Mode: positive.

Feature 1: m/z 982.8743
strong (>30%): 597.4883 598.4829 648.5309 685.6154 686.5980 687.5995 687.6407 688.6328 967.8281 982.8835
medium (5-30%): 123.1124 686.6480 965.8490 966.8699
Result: Composition C63H116NO6+; not identified further. Class: Glycerolipids. Eluted at 609 s. CE 20.
Peak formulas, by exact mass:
597.4883 C39H65O4+
598.4829 C38H64NO4+
648.5309 C40H72O6+•
685.6154 C45H81O4+
686.6480 C45H84NO3+
688.6328 C45H84O4+•
965.8490 C63H113O6+ (loss of NH3)
982.8835 precursor

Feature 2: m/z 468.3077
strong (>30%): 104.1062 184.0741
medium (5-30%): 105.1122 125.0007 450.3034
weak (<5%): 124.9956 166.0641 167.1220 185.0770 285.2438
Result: Fragments are those of a lysophosphatidylcholine. Mass fits LPC 14:0, C22H46NO7P, as [M+H]+. Eluted at 82 s. CE 20.
Peak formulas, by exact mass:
104.1062 C5H14NO+
125.0007 C2H6O4P+
184.0741 C5H15NO4P+
285.2438 C17H33O3+

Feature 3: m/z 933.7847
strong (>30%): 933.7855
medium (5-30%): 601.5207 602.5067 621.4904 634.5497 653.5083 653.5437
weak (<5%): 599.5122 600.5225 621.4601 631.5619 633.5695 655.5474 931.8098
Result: Tentative composition C59H106NaO6+. Eluted at 570 s. CE 20.
Peak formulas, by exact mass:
600.5225 C41H69NaO+•
601.5207 C39H69O4+
602.5067 C40H67NaO2+•
631.5619 C39H76NaO4+
653.5083 C40H70NaO5+
933.7855 precursor

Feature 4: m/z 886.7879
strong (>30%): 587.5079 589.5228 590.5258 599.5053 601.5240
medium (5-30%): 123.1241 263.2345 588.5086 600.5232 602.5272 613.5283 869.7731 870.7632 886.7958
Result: Composition C56H104NO6+; not identified further. Class: Glycerolipids. Eluted at 523 s. CE 20.
Peak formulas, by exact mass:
589.5228 C38H69O4+
599.5053 C39H67O4+
600.5232 C35H70NO6+
886.7958 precursor

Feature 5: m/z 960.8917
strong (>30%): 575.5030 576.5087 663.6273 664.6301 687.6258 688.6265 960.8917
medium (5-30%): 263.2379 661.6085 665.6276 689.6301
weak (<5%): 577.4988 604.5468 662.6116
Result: Composition C61H118NO6+; not identified further. Class: Glycerolipids. Eluted at 648 s. CE 20.
Peak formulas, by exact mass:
263.2379 C18H31O+
575.5030 C37H67O4+
663.6273 C43H83O4+
687.6258 C45H83O4+
688.6265 C44H82NO4+
960.8917 precursor

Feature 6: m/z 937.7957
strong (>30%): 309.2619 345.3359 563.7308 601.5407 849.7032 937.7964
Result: Composition C59H105N2O6+; not identified further. Another ion of the same compound would help confirm this. Eluted at 494 s. CE 20.
Peak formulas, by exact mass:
345.3359 C21H45O3+
601.5407 C36H73O6+
849.7032 C54H93N2O5+ (loss of C5H12O)
937.7964 precursor

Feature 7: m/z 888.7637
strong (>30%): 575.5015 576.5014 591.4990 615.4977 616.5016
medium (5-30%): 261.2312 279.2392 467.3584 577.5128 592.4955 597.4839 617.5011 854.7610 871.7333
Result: Composition C55H102NO7+; not identified further. Class: Glycerolipids. Eluted at 446 s. CE 20.
Peak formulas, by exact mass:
575.5015 C37H67O4+
576.5014 C36H66NO4+
591.4990 C37H67O5+
592.4955 C36H66NO5+
615.4977 C39H67O5+
871.7333 C55H99O7+ (loss of NH3)

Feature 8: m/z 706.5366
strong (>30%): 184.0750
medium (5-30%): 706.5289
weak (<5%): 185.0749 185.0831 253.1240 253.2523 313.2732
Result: PC 30:0, C38H76NO8P, [M+H]+; phosphatidylcholine by its class-specific fragments. Eluted at 242 s. CE 20.
Peak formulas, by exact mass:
184.0750 C12H10NO+

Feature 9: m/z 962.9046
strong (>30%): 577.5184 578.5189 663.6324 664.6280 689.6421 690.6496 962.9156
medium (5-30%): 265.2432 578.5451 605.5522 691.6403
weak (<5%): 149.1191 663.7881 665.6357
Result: Composition C61H120NO6+; not identified further. Class: Glycerolipids. Eluted at 671 s. CE 20.
Peak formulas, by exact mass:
577.5184 C37H69O4+
605.5522 C39H73O4+
663.6324 C43H83O4+
664.6280 C42H82NO4+
689.6421 C45H85O4+
962.9156 precursor

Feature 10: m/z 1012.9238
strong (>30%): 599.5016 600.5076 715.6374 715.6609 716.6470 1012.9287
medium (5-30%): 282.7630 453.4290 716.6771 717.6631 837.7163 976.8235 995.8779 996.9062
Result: Composition C65H122NO6+; not identified further. Class: Glycerolipids. Eluted at 660 s. CE 20.
Peak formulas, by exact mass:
453.4290 C29H57O3+
599.5016 C39H67O4+
715.6609 C47H87O4+
716.6771 C43H90NO6+
717.6631 C46H87NO4+•
996.9062 C65H120O6+•
1012.9287 precursor

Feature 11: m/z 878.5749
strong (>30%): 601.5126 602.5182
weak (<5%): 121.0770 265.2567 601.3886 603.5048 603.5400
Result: C45H85NO13P+; most likely C45H81O13P as [M+NH4]+. No structure assigned. Class: Glycerophospholipids. Eluted at 234 s. CE 20.

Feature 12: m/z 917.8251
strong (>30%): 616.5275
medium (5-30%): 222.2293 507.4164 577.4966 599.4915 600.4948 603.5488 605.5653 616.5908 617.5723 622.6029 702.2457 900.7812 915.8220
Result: Composition C57H109N2O6+; not identified further. Another ion of the same compound would help confirm this. Eluted at 555 s. CE 20.
Peak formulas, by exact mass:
507.4164 C30H55N2O4+
577.4966 C35H65N2O4+
603.5488 C38H71N2O3+
605.5653 C38H73N2O3+
616.5275 C39H70NO4+
617.5723 C37H77O6+

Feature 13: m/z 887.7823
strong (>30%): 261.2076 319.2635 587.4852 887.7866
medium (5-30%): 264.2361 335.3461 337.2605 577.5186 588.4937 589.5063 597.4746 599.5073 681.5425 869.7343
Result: Composition C55H103N2O6+; not identified further. Another ion of the same compound would help confirm this. Eluted at 507 s. CE 20.
Peak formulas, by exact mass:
261.2076 C14H29O4+
319.2635 C21H35O2+
589.5063 C37H67NO4+•
887.7866 precursor

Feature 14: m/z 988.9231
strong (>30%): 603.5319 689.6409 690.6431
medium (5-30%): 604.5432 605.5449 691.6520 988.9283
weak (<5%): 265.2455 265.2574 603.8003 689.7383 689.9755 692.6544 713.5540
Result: Composition C63H122NO6+; not identified further. Class: Glycerolipids. Eluted at 676 s. CE 20.
Peak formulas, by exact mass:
603.5319 C39H71O4+
604.5432 C39H72O4+•
689.6409 C45H85O4+
988.9283 precursor

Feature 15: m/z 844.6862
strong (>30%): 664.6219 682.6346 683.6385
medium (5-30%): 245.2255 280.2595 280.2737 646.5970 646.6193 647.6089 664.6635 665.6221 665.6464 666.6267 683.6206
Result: C48H94NO10+; most likely C48H93NO10 as [M+H]+. No structure assigned. Class: Sphingolipids. Eluted at 328 s. CE 20.
Peak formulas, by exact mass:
245.2255 C18H29+
646.5970 C38H80NO6+
647.6089 C46H79O+
664.6219 C42H82NO4+
664.6635 C43H86NO3+
665.6221 C46H81O2+
665.6464 C43H85O4+
682.6346 C42H84NO5+
683.6206 C42H83O6+

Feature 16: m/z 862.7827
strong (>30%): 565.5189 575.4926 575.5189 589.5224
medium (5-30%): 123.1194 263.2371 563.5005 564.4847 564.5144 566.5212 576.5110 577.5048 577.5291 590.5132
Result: Composition C54H104NO6+; not identified further. Class: Glycerolipids. Eluted at 542 s. CE 20.
Peak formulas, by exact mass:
263.2371 C18H31O+
563.5005 C36H67O4+
565.5189 C36H69O4+
575.4926 C36H65NO4+•
576.5110 C37H68O4+•
577.5048 C36H67NO4+•
589.5224 C38H69O4+
590.5132 C37H68NO4+

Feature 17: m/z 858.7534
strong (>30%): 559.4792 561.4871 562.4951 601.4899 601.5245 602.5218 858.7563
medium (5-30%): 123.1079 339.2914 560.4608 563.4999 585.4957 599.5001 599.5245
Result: Composition C54H100NO6+; not identified further. Class: Glycerolipids. Eluted at 500 s. CE 20.
Peak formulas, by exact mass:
561.4871 C36H65O4+
562.4951 C36H66O4+•
599.5001 C39H67O4+
599.5245 C36H71O6+
858.7563 precursor

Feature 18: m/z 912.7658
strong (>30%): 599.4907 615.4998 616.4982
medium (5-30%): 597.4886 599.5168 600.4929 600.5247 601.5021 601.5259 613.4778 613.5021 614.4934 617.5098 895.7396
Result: Composition C55H103NNaO7+; not identified further. Another ion of the same compound would help confirm this. Eluted at 433 s. CE 20.
Peak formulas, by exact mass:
597.4886 C37H66NaO4+
599.4907 C35H67O7+
601.5021 C35H69O7+
613.4778 C37H66NaO5+
614.4934 C33H69NNaO7+
615.4998 C39H67O5+
617.5098 C37H70NaO5+
895.7396 C55H100NaO7+ (loss of NH3)

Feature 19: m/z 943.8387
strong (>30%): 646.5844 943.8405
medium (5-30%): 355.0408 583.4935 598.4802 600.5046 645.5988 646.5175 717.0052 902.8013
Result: Composition C59H111N2O6+; not identified further. Another ion of the same compound would help confirm this. Eluted at 565 s. CE 20.
Peak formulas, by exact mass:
583.4935 C35H67O6+
646.5175 C40H70O6+•
902.8013 C56H106N2O6+•
943.8405 precursor

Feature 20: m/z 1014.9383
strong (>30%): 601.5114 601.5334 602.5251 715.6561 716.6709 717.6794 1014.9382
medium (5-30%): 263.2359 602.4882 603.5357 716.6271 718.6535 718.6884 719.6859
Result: [M+NH4]+ of TG 62:3, C65H120O6 (rule-based lipid annotation). Eluted at 685 s. CE 20.
Peak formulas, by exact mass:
263.2359 C18H31O+
602.4882 C38H66O5+•
602.5251 C39H70O4+•
715.6561 C47H87O4+
716.6271 C46H84O5+•
716.6709 C47H88O4+•
717.6794 C47H89O4+
1014.9382 precursor

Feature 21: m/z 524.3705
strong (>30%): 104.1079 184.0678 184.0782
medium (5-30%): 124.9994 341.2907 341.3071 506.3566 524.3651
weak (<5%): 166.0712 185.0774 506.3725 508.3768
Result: Composition C26H55NO7P+; not identified further. Class: Glycerophospholipids. Eluted at 145 s. CE 20.
Peak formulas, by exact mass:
104.1079 C5H14NO+
124.9994 C2H6O4P+
524.3651 precursor

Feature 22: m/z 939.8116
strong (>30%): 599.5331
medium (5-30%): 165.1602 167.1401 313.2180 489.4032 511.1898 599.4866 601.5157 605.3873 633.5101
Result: Composition C59H107N2O6+; not identified further. Another ion of the same compound would help confirm this. Eluted at 518 s. CE 20.
Peak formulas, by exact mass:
313.2180 C21H29O2+
489.4032 C30H53N2O3+
599.5331 C35H71N2O5+
633.5101 C39H69O6+

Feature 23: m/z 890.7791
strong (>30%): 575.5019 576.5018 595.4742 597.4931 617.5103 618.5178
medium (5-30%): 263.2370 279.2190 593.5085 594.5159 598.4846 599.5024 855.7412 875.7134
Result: Composition C55H104NO7+; not identified further. Class: Glycerolipids. Eluted at 460 s. CE 20.
Peak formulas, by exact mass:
263.2370 C18H31O+
279.2190 C17H29NO2+•
575.5019 C37H67O4+
576.5018 C36H66NO4+
617.5103 C39H69O5+
855.7412 C55H99O6+ (loss of H2O + NH3)

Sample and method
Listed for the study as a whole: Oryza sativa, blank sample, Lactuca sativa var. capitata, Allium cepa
Acquired on: Waters Xevo G2 Q-Tof
This injection: organism: Oryza sativa; tissue: caryopsis; cultivar: Tachisuzuka
Title: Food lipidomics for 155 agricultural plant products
